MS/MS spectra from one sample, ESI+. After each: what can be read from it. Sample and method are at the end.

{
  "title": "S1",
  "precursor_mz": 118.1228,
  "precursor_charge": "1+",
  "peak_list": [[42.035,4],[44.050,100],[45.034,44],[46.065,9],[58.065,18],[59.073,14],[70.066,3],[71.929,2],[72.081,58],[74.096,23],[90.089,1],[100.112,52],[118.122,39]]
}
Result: N,N-Diethylethanolamine, C6H15NO, [M+H]+, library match (level 2). SMILES CCN(CC)CCO. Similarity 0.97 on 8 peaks.
Assigned peaks: 118.122 = precursor; 100.112 = C6H14N+ loss of H2O; 74.096 = C4H12N+ loss of C2H4O; 72.081 = C4H10N+ loss of C2H6O; 70.066 = C4H8N+ loss of C2H8O; 58.065 = C3H8N+ loss of C3H8O; 46.065 = C2H8N+ loss of C4H8O; 45.034 = C2H5O+ loss of C4H11N; 44.050 = C2H6N+ loss of C4H10O

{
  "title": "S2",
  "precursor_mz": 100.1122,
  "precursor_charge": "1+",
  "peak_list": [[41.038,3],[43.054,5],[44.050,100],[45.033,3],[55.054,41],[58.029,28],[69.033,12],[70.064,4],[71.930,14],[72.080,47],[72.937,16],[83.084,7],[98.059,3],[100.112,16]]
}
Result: Ion C6H14N+, likely [M+H]+ of C6H13N; structure open. Estimated probability 0.97.
Assigned peaks: 100.112 = precursor; 83.084 = C6H11+ loss of NH3; 72.080 = C4H10N+ loss of C2H4; 55.054 = C4H7+ loss of C2H7N; 44.050 = C2H6N+ loss of C4H8; 43.054 = C3H7+ loss of C3H7N
Structure candidates for C6H13N [M+H]+, most likely first: CC1CCCCN1 13%; Cyclohexylamine, NC1CCCCC1 6%; 2,5-dimethylpyrrolidine, CC1CCC(C)N1 3%; none of these 78%

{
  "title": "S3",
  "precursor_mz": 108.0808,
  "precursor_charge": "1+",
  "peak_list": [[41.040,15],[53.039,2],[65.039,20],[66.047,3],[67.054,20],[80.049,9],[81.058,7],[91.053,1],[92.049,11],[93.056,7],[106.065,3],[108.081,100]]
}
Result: C7H9N, seen as [M+H]+. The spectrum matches 2,6-Dimethylpyridine, Cc1cccc(C)n1 (MSI level 2). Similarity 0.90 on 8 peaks.
Assigned peaks: 108.081 = precursor; 92.049 = C6H6N+ loss of CH4; 80.049 = C5H6N+ loss of C2H4; 67.054 = C5H7+ loss of C2H3N; 65.039 = C5H5+ loss of C2H5N

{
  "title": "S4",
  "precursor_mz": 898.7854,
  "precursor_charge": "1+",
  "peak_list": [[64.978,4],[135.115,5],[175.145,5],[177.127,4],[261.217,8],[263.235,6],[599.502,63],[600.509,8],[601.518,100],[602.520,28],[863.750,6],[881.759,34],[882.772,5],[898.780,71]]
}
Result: triacylglycerol; TG 54:5; C57H100O6; [M+NH4]+.
Assigned peaks: 898.780 = precursor; 881.759 = C57H101O6+ loss of NH3; 863.750 = C57H99O5+ loss of H2O + NH3; 601.518 = C39H69O4+; 599.502 = C39H67O4+; 263.235 = C18H31O+

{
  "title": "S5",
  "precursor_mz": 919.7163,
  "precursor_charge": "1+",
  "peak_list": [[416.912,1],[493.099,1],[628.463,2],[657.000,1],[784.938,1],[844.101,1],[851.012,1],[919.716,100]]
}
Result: Unassigned.

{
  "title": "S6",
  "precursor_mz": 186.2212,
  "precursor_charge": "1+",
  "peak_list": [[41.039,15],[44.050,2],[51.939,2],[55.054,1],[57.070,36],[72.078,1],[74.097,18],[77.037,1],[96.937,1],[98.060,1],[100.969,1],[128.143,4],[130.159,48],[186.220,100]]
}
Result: Ion formula C12H28N+; adduct and structure open. Class: Organonitrogen compounds. Estimated probability 1.00.
Assigned peaks: 186.220 = precursor; 130.159 = C8H20N+ loss of C4H8; 128.143 = C8H18N+ loss of C4H10; 74.097 = C4H12N+; 57.070 = C4H9+; 41.039 = C3H5+

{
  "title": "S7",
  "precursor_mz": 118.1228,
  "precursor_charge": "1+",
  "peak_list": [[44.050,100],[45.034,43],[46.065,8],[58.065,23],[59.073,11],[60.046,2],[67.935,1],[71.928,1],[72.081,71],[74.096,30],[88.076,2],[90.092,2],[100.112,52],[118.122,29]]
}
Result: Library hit: N,N-Diethylethanolamine; C6H15NO; [M+H]+; N(CC)(CC)CCO. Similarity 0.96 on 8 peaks.
Assigned peaks: 118.122 = precursor; 100.112 = C6H14N+ loss of H2O; 74.096 = C4H12N+ loss of C2H4O; 72.081 = C4H10N+ loss of C2H6O; 58.065 = C3H8N+ loss of C3H8O; 46.065 = C2H8N+ loss of C4H8O; 45.034 = C2H5O+ loss of C4H11N; 44.050 = C2H6N+ loss of C4H10O

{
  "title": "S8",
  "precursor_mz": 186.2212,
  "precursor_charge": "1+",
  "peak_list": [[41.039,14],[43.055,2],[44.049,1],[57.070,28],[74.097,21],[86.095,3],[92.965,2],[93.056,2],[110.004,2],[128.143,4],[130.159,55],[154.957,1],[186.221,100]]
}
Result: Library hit: Tributylamine; C12H27N; [M+H]+; CCCCN(CCCC)CCCC. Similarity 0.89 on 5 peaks.
Assigned peaks: 186.221 = precursor; 130.159 = C8H20N+ (*N(CCCC)CCCC); 128.143 = C8H18N+ (*N(CCCC)CCCC); 86.095 = C5H12N+; 74.097 = C4H12N+; 57.070 = C4H9+ (*CCCC)

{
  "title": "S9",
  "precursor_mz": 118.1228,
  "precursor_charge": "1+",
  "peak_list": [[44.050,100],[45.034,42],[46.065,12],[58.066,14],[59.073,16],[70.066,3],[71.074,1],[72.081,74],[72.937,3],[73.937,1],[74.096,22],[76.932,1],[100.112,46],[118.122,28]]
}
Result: Putatively N,N-Diethylethanolamine (C6H15NO, [M+H]+): CCN(CC)CCO. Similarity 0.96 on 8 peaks.
Assigned peaks: 118.122 = precursor; 100.112 = C6H14N+ loss of H2O; 74.096 = C4H12N+ loss of C2H4O; 72.081 = C4H10N+ loss of C2H6O; 70.066 = C4H8N+ loss of C2H8O; 58.066 = C3H8N+ loss of C3H8O; 46.065 = C2H8N+ loss of C4H8O; 45.034 = C2H5O+ loss of C4H11N; 44.050 = C2H6N+ loss of C4H10O

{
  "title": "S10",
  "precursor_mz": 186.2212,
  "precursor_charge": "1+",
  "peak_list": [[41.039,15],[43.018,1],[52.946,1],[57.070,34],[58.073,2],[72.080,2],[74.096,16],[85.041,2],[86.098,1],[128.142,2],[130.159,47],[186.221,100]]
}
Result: Ion formula C12H28N+; adduct and structure open. Estimated probability 1.00.
Assigned peaks: 186.221 = precursor; 130.159 = C8H20N+ loss of C4H8; 128.142 = C8H18N+ loss of C4H10; 74.096 = C4H12N+; 57.070 = C4H9+; 41.039 = C3H5+

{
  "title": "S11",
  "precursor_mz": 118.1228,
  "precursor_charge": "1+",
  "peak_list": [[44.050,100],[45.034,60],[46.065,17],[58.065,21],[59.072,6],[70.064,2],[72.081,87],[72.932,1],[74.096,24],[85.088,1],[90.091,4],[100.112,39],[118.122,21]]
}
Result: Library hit: N,N-Diethylethanolamine; C6H15NO; [M+H]+; CCN(CC)CCO. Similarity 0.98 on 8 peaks.
Assigned peaks: 118.122 = precursor; 100.112 = C6H14N+ loss of H2O; 74.096 = C4H12N+ loss of C2H4O; 72.081 = C4H10N+ loss of C2H6O; 70.064 = C4H8N+ loss of C2H8O; 58.065 = C3H8N+ loss of C3H8O; 46.065 = C2H8N+ loss of C4H8O; 45.034 = C2H5O+ loss of C4H11N; 44.050 = C2H6N+ loss of C4H10O

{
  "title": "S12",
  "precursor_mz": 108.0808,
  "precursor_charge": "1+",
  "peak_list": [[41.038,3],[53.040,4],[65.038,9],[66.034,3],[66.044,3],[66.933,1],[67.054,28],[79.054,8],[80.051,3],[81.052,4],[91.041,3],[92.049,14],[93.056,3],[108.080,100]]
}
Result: Tentative: 2,6-Dimethylpyridine (C7H9N, [M+H]+), Cc1cccc(C)n1, or a close isomer. The spectrum does not separate it from 3,5-Dimethylpyridine (Cc1cncc(C)c1). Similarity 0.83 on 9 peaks.
Assigned peaks: 108.080 = precursor; 93.056 = C6H7N+•; 92.049 = C6H6N+ loss of CH4; 79.054 = C6H7+ loss of CH3N; 67.054 = C5H7+ loss of C2H3N; 65.038 = C5H5+ loss of C2H5N; 41.038 = C3H5+ loss of C4H5N

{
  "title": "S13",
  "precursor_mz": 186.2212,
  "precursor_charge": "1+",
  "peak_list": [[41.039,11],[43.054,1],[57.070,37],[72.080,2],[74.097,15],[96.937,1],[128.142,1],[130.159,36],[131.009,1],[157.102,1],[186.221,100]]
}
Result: Neutral formula C12H27N ([M+H]+); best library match Tributylamine, SMILES CCCCN(CCCC)CCCC. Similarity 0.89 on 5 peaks.
Assigned peaks: 186.221 = precursor; 130.159 = C8H20N+ (*N(CCCC)CCCC); 74.097 = C4H12N+; 72.080 = C4H10N+; 57.070 = C4H9+ (*CCCC)

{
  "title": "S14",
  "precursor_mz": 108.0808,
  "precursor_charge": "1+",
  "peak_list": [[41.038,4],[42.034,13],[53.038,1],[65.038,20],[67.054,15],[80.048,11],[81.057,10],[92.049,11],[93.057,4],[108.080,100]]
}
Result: Level 3: C7H9N | [M+H]+ | 2,6-Dimethylpyridine or isomer | c1ccc(C)nc1C. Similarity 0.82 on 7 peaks.
Assigned peaks: 108.080 = precursor; 93.057 = C6H7N+•; 92.049 = C6H6N+ loss of CH4; 67.054 = C5H7+ loss of C2H3N; 65.038 = C5H5+ loss of C2H5N; 42.034 = C2H4N+ loss of C5H6; 41.038 = C3H5+ loss of C4H5N

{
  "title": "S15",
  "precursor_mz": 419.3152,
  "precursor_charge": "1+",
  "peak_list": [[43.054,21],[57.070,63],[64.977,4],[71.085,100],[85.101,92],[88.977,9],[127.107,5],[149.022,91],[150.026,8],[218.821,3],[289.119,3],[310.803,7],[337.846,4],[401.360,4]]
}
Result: C26H42O4, seen as [M+H]+. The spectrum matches Bis(3,5,5-trimethylhexyl) phthalate, CC(CCOC(=O)c1ccccc1C(=O)OCCC(C)CC(C)(C)C)CC(C)(C)C (MSI level 2). Isomers are not excluded. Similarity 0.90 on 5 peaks.
Assigned peaks: 149.022 = C8H5O3+; 85.101 = C6H13+; 71.085 = C5H11+; 57.070 = C4H9+; 43.054 = C3H7+

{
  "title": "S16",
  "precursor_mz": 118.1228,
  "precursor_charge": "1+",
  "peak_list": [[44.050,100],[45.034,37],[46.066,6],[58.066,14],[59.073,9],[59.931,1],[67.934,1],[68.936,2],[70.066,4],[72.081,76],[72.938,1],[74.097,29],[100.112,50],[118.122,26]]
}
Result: N,N-Diethylethanolamine, C6H15NO, [M+H]+, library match (level 2). SMILES CCN(CC)CCO. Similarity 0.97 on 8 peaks.
Assigned peaks: 118.122 = precursor; 100.112 = C6H14N+ loss of H2O; 74.097 = C4H12N+ loss of C2H4O; 72.081 = C4H10N+ loss of C2H6O; 58.066 = C3H8N+ loss of C3H8O; 46.066 = C2H8N+ loss of C4H8O; 45.034 = C2H5O+ loss of C4H11N; 44.050 = C2H6N+ loss of C4H10O

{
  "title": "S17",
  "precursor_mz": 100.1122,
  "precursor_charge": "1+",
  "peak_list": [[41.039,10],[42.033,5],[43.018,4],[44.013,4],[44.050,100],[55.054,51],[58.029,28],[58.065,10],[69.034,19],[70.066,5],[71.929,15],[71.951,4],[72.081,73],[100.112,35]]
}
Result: Ion C6H14N+, likely [M+H]+ of C6H13N; structure open. Estimated probability 0.97.
Assigned peaks: 100.112 = precursor; 72.081 = C4H10N+ loss of C2H4; 70.066 = C4H8N+ loss of C2H6; 58.065 = C3H8N+ loss of C3H6; 55.054 = C4H7+ loss of C2H7N; 44.050 = C2H6N+ loss of C4H8; 42.033 = C2H4N+ loss of C4H10; 41.039 = C3H5+ loss of C3H9N
Structure candidates for C6H13N [M+H]+, most likely first: CC1CCCCN1 13%; Cyclohexylamine, NC1CCCCC1 6%; 2,5-dimethylpyrrolidine, CC1CCC(C)N1 3%; none of these 78%

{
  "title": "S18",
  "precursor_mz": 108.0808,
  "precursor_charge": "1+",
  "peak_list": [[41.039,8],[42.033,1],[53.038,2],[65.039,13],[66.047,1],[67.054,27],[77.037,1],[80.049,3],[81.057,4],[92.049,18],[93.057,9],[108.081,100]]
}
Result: [M+H]+, C7H9N, Cc1cccc(C)n1, 2,6-Dimethylpyridine [level 2]. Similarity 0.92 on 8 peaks.
Assigned peaks: 108.081 = precursor; 93.057 = C6H7N+•; 92.049 = C6H6N+ loss of CH4; 80.049 = C5H6N+ loss of C2H4; 67.054 = C5H7+ loss of C2H3N; 65.039 = C5H5+ loss of C2H5N; 42.033 = C2H4N+ loss of C5H6; 41.039 = C3H5+ loss of C4H5N

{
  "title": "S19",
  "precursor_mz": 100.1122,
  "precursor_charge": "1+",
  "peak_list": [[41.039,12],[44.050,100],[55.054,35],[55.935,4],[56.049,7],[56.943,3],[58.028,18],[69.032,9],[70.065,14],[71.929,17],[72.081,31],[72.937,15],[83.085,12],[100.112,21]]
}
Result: Ion C6H14N+, likely [M+H]+ of C6H13N; structure open. Estimated probability 0.97.
Assigned peaks: 100.112 = precursor; 83.085 = C6H11+ loss of NH3; 72.081 = C4H10N+ loss of C2H4; 70.065 = C4H8N+ loss of C2H6; 56.049 = C3H6N+ loss of C3H8; 55.054 = C4H7+ loss of C2H7N; 44.050 = C2H6N+ loss of C4H8; 41.039 = C3H5+ loss of C3H9N
Structure candidates for C6H13N [M+H]+, most likely first: CC1CCCCN1 13%; Cyclohexylamine, NC1CCCCC1 6%; 2,5-dimethylpyrrolidine, CC1CCC(C)N1 3%; none of these 78%

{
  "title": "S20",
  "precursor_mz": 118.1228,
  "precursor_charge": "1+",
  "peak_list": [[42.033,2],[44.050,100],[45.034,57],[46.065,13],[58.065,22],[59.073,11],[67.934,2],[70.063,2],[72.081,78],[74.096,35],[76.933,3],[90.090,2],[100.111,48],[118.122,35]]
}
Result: N,N-Diethylethanolamine, C6H15NO, [M+H]+, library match (level 2). SMILES CCN(CC)CCO. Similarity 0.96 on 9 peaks.
Assigned peaks: 118.122 = precursor; 100.111 = C6H14N+ loss of H2O; 74.096 = C4H12N+ loss of C2H4O; 72.081 = C4H10N+ loss of C2H6O; 58.065 = C3H8N+ loss of C3H8O; 46.065 = C2H8N+ loss of C4H8O; 45.034 = C2H5O+ loss of C4H11N; 44.050 = C2H6N+ loss of C4H10O

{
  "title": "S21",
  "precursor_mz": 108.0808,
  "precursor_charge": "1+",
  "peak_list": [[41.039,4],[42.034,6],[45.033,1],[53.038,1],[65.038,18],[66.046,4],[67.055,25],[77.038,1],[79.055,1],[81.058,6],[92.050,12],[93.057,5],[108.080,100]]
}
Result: Neutral formula C7H9N ([M+H]+); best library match 2,6-Dimethylpyridine, SMILES Cc1cccc(C)n1. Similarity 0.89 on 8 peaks.
Assigned peaks: 108.080 = precursor; 93.057 = C6H7N+•; 92.050 = C6H6N+ loss of CH4; 79.055 = C6H7+ loss of CH3N; 67.055 = C5H7+ loss of C2H3N; 65.038 = C5H5+ loss of C2H5N; 42.034 = C2H4N+ loss of C5H6; 41.039 = C3H5+ loss of C4H5N

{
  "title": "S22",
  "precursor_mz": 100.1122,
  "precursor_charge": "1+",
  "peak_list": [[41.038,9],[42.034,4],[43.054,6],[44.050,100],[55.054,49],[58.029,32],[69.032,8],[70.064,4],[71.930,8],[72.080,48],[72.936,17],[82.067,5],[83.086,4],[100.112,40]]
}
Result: Ion C6H14N+, likely [M+H]+ of C6H13N; structure open. Estimated probability 0.97.
Assigned peaks: 100.112 = precursor; 72.080 = C4H10N+ loss of C2H4; 70.064 = C4H8N+ loss of C2H6; 55.054 = C4H7+ loss of C2H7N; 44.050 = C2H6N+ loss of C4H8; 43.054 = C3H7+ loss of C3H7N; 42.034 = C2H4N+ loss of C4H10; 41.038 = C3H5+ loss of C3H9N
Structure candidates for C6H13N [M+H]+, most likely first: CC1CCCCN1 13%; Cyclohexylamine, NC1CCCCC1 6%; 2,5-dimethylpyrrolidine, CC1CCC(C)N1 3%; none of these 78%

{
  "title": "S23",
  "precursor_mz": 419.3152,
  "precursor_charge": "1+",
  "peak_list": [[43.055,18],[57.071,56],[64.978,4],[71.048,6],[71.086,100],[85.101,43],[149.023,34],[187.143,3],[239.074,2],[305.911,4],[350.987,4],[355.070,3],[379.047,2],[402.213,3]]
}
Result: Neutral formula C26H42O4 ([M+H]+); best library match Bis(3,5,5-trimethylhexyl) phthalate, SMILES CC(CCOC(=O)c1ccccc1C(=O)OCCC(C)CC(C)(C)C)CC(C)(C)C. A positional isomer or stereoisomer could give the same spectrum. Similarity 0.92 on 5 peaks.
Assigned peaks: 149.023 = C8H5O3+; 85.101 = C6H13+; 71.086 = C5H11+; 57.071 = C4H9+; 43.055 = C3H7+

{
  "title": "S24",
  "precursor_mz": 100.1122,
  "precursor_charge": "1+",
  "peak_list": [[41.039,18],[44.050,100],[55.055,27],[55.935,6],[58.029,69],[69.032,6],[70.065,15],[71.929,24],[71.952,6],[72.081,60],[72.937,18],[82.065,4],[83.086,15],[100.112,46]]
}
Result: Ion C6H14N+, likely [M+H]+ of C6H13N; structure open. Estimated probability 0.97.
Assigned peaks: 100.112 = precursor; 83.086 = C6H11+ loss of NH3; 72.081 = C4H10N+ loss of C2H4; 70.065 = C4H8N+ loss of C2H6; 55.055 = C4H7+ loss of C2H7N; 44.050 = C2H6N+ loss of C4H8; 41.039 = C3H5+ loss of C3H9N
Structure candidates for C6H13N [M+H]+, most likely first: CC1CCCCN1 13%; Cyclohexylamine, NC1CCCCC1 6%; 2,5-dimethylpyrrolidine, CC1CCC(C)N1 3%; none of these 78%

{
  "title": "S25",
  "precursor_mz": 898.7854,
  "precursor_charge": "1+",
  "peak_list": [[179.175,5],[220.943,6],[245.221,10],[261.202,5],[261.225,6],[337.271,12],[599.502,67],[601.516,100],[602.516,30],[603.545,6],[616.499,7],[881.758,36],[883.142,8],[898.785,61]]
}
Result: Ion formula C57H104NO6+; adduct and structure open. Estimated probability 1.00.
Assigned peaks: 898.785 = precursor; 881.758 = C57H101O6+ loss of NH3; 602.516 = C38H68NO4+; 601.516 = C39H69O4+; 599.502 = C39H67O4+; 337.271 = C21H37O3+

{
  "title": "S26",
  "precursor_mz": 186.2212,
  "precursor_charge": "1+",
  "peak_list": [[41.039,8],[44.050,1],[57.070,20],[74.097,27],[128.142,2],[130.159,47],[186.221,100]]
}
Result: Ion formula C12H28N+; adduct and structure open. Estimated probability 1.00.
Assigned peaks: 186.221 = precursor; 130.159 = C8H20N+ loss of C4H8; 128.142 = C8H18N+ loss of C4H10; 74.097 = C4H12N+; 57.070 = C4H9+; 41.039 = C3H5+

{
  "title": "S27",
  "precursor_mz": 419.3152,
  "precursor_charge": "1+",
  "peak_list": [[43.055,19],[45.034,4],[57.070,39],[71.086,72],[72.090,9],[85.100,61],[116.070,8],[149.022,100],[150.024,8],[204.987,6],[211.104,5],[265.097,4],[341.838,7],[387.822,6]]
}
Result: Neutral formula C26H42O4 ([M+H]+); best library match Bis(3,5,5-trimethylhexyl) phthalate, SMILES CC(C)(C)CC(C)CCOC(=O)c1ccccc1C(=O)OCCC(C)CC(C)(C)C. A positional isomer or stereoisomer could give the same spectrum. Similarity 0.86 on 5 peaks.
Assigned peaks: 149.022 = C8H5O3+; 85.100 = C6H13+; 71.086 = C5H11+; 57.070 = C4H9+; 43.055 = C3H7+

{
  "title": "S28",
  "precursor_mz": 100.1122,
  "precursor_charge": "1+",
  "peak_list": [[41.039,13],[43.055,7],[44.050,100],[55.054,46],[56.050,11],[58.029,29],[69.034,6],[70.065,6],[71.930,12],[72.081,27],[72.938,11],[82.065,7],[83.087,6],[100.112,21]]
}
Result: Ion C6H14N+, likely [M+H]+ of C6H13N; structure open. Estimated probability 0.97.
Assigned peaks: 100.112 = precursor; 72.081 = C4H10N+ loss of C2H4; 70.065 = C4H8N+ loss of C2H6; 56.050 = C3H6N+ loss of C3H8; 55.054 = C4H7+ loss of C2H7N; 44.050 = C2H6N+ loss of C4H8; 43.055 = C3H7+ loss of C3H7N; 41.039 = C3H5+ loss of C3H9N
Structure candidates for C6H13N [M+H]+, most likely first: CC1CCCCN1 13%; Cyclohexylamine, NC1CCCCC1 6%; 2,5-dimethylpyrrolidine, CC1CCC(C)N1 3%; none of these 78%

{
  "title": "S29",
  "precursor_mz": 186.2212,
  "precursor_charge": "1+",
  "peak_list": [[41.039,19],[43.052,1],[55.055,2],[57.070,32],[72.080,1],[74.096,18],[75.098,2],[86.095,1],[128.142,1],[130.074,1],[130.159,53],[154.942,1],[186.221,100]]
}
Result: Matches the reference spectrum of Tributylamine. Formula C12H27N, ion [M+H]+, structure CCCCN(CCCC)CCCC. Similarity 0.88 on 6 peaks.
Assigned peaks: 186.221 = precursor; 130.159 = C8H20N+ (*N(CCCC)CCCC); 128.142 = C8H18N+ (*N(CCCC)CCCC); 74.096 = C4H12N+; 72.080 = C4H10N+; 57.070 = C4H9+ (*CCCC)

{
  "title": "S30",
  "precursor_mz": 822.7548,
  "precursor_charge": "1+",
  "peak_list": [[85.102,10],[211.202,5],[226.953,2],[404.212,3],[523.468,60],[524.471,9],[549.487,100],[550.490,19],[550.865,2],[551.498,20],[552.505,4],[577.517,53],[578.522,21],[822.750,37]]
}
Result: [M+NH4]+ of TG 48:1, C51H96O6 (rule-based lipid annotation).
Assigned peaks: 822.750 = precursor; 577.517 = C37H69O4+; 549.487 = C35H65O4+; 523.468 = C33H63O4+; 85.102 = C6H13+

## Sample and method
Organism or sample type: Homo sapiens
Mass spectrometer: 6545 Q-TOF LC/MS
Title: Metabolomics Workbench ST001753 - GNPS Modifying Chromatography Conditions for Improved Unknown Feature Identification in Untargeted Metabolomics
